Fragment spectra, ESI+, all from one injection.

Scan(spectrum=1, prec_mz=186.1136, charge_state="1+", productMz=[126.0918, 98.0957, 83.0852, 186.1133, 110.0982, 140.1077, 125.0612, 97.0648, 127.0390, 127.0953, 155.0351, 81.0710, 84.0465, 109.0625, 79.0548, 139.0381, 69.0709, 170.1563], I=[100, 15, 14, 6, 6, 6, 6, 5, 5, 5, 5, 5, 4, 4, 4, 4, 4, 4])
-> Likely formula C9H15NO3 ([M+H]+, ion C9H16NO3+). It comes off at 2.9 min.
Assigned peaks: 81.0710 C6H9+ (C3H7NO3 lost) | 83.0852 C6H11+ (C3H5NO3 lost) | 97.0648 C6H9O+ (C3H7NO2 lost) | 98.0957 C6H12N+ (C3H4O3 lost) | 126.0918 C7H12NO+ (C2H4O2 lost) | 127.0390 C6H7O3+ (C3H9N lost) | 140.1077 C8H14NO+ (CH2O2 lost) | 186.1133 C9H16NO3+ (precursor)

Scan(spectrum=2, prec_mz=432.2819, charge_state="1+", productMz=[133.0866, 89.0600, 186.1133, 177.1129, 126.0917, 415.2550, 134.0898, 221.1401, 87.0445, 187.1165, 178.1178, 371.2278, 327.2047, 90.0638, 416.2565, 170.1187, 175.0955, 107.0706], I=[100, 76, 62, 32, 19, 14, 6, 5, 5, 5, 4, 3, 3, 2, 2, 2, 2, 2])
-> The ion is C18H42NO10+. Class: Organooxygen compounds. It comes off at 3.0 min.
Assigned peaks: 87.0445 C4H7O2+ | 89.0600 C4H9O2+ | 133.0866 C6H13O3+ | 177.1129 C8H17O4+ | 186.1133 C9H16NO3+ | 415.2550 C18H39O10+ (NH3 lost)

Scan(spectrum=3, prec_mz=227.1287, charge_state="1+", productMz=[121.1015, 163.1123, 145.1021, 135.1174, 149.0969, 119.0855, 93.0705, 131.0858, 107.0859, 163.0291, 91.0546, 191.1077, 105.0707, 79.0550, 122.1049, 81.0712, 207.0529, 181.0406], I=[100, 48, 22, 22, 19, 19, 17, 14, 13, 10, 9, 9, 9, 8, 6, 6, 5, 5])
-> Likely formula C12H18O4 ([M+H]+, ion C12H19O4+). It comes off at 3.0 min.
Structure candidates for C12H18O4 [M+H]+, most likely first: 12-hydroxyjasmonic acid, O=C(O)CC1CCC(=O)C1CC=CCCO, p=16% | 5-[4-(5-oxooxolan-2-yl)butyl]oxolan-2-one, O=C1CCC(CCCCC2CCC(=O)O2)O1, p=10% | 3-(2-oxo-1-oxaspiro[4.5]decan-4-yl)propanoic acid, O=C(O)CCC1CC(=O)OC12CCCCC2, p=3% | other, p=71%
Assigned peaks: 79.0550 C6H7+ (C6H12O4 lost) | 91.0546 C7H7+ (C5H12O4 lost) | 93.0705 C7H9+ (C5H10O4 lost) | 105.0707 C8H9+ (C4H10O4 lost) | 107.0859 C8H11+ (C4H8O4 lost) | 119.0855 C9H11+ (C3H8O4 lost) | 121.1015 C9H13+ (C3H6O4 lost) | 131.0858 C10H11+ (C2H8O4 lost) | 135.1174 C10H15+ (C2H4O4 lost) | 145.1021 C11H13+ (CH6O4 lost) | 149.0969 C10H13O+ (C2H6O3 lost) | 163.1123 C11H15O+ (CH2O2 + H2O lost) | 191.1077 C12H15O2+ (2 H2O lost)

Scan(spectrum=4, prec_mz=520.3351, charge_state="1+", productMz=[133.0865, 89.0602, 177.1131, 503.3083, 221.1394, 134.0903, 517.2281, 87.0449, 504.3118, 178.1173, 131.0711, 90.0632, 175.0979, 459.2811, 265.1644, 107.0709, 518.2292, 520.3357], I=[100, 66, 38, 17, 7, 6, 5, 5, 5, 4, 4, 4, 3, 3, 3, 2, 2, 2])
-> [M+NH4]+, C22H46O12, OCCOCCOCCOCCOCCOCCOCCOCCOCCOCCOCCO, undecaethylene glycol [level 2]. Class: Organic oxygen compounds > Organooxygen compounds. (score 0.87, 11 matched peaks). It comes off at 3.2 min.
Assigned peaks: 87.0449 C4H7O2+ | 89.0602 C4H9O2+ (piece *CCOCCO) | 131.0711 C6H11O3+ | 133.0865 C6H13O3+ (piece *CCOCCOCCO) | 177.1131 C8H17O4+ (piece *CCOCCOCCOCCO) | 221.1394 C10H21O5+ (piece *CCOCCOCCOCCOCCO) | 503.3083 C22H47O12+ (NH3 lost) | 520.3357 C22H50NO12+ (precursor)

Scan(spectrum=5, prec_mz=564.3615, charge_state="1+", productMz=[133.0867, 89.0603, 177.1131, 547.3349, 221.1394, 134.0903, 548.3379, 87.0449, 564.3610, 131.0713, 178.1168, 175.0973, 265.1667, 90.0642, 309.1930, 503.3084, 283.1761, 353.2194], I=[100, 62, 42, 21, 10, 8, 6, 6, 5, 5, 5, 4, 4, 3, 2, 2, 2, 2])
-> dodecaethylene glycol, C24H50O13, [M+NH4]+, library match (level 2). SMILES OCCOCCOCCOCCOCCOCCOCCOCCOCCOCCOCCOCCO. Belongs to Organooxygen compounds. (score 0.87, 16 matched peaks). It comes off at 3.3 min.
Assigned peaks: 87.0449 C4H7O2+ | 89.0603 C4H9O2+ (piece *CCOCCO) | 131.0713 C6H11O3+ | 133.0867 C6H13O3+ (piece *CCOCCOCCO) | 175.0973 C8H15O4+ | 177.1131 C8H17O4+ (piece *CCOCCOCCOCCO) | 221.1394 C10H21O5+ (piece *CCOCCOCCOCCOCCO) | 547.3349 C24H51O13+ (NH3 lost) | 564.3610 C24H54NO13+ (precursor)

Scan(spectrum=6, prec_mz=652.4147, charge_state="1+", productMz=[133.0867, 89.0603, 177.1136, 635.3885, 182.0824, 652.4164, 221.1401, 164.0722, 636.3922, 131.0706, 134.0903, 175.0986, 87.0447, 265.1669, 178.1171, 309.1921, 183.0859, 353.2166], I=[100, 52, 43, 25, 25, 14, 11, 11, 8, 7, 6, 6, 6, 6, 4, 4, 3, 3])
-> The ion is C28H62NO15+. Class: Organooxygen compounds. It comes off at 3.4 min.
Assigned peaks: 87.0447 C4H7O2+ | 89.0603 C4H9O2+ | 131.0706 C6H11O3+ | 133.0867 C6H13O3+ | 182.0824 C9H12NO3+ | 635.3885 C28H59O15+ (NH3 lost) | 652.4164 C28H62NO15+ (precursor)

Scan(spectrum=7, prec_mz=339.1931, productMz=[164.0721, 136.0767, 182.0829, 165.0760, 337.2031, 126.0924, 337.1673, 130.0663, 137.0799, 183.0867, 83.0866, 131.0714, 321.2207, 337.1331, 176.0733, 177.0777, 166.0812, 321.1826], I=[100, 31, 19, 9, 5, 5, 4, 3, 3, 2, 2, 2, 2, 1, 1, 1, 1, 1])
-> Unknown. It comes off at 3.7 min.

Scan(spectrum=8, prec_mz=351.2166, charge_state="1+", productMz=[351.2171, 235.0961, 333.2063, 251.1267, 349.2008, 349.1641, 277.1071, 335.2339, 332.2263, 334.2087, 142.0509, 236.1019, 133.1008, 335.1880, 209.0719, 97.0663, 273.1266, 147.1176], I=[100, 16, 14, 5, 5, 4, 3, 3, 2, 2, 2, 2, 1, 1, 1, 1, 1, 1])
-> The ion is C20H31O5+. It comes off at 3.9 min.
Assigned peaks: 133.1008 C10H13+ | 147.1176 C11H15+ | 235.0961 C13H15O4+ (C7H16O lost) | 333.2063 C20H29O4+ (H2O lost) | 351.2171 C20H31O5+ (precursor)

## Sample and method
Sample origin: Mus musculus
Mass spectrometer: impact
Preparation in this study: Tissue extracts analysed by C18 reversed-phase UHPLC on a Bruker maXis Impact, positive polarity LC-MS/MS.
Method: C18 RP-UHPLC positive maXis Impact
Material: vagina
Treatment: Trichomonas colonization
Tags: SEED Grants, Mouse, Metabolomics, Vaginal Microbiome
